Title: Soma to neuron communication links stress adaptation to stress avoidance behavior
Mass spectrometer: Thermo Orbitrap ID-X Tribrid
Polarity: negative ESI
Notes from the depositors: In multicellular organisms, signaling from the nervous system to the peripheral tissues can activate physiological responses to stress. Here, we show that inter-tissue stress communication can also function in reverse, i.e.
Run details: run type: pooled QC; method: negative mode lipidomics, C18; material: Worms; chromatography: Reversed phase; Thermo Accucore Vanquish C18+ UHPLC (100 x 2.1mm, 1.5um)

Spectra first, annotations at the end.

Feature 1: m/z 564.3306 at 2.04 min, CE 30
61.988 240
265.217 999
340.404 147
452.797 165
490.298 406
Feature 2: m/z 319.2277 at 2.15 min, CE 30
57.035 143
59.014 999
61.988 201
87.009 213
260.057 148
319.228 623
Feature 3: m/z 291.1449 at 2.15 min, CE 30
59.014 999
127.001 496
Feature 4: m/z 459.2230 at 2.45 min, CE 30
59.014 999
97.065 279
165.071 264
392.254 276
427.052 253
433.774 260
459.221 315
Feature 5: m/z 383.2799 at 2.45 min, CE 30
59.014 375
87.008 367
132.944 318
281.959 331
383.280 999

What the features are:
1 (564.3306): The ion is C27H51NO9P-. Likely class: Glycerophospholipids.
Assigned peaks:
- 265.217 C17H29O2-
2 (319.2277): The ion is C20H31O3-.
Assigned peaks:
- 319.228 C20H31O3- precursor
- 87.009 C3H3O3-
- 59.014 C2H3O2-
- 57.035 C3H5O-
3 (291.1449): The ion is C13H23O7-. This ion alone may not settle the call.
Assigned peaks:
- 59.014 C2H3O2-
4 (459.2230): The ion is C22H35O10-. This ion alone may not settle the call.
Assigned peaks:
- 459.221 C22H35O10- precursor
- 165.071 C13H9-
- 97.065 C6H9O-
- 59.014 C2H3O2-
5 (383.2799): The ion is C22H39O5-.
Assigned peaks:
- 383.280 C22H39O5- precursor
- 87.008 C3H3O3-
- 59.014 C2H3O2-
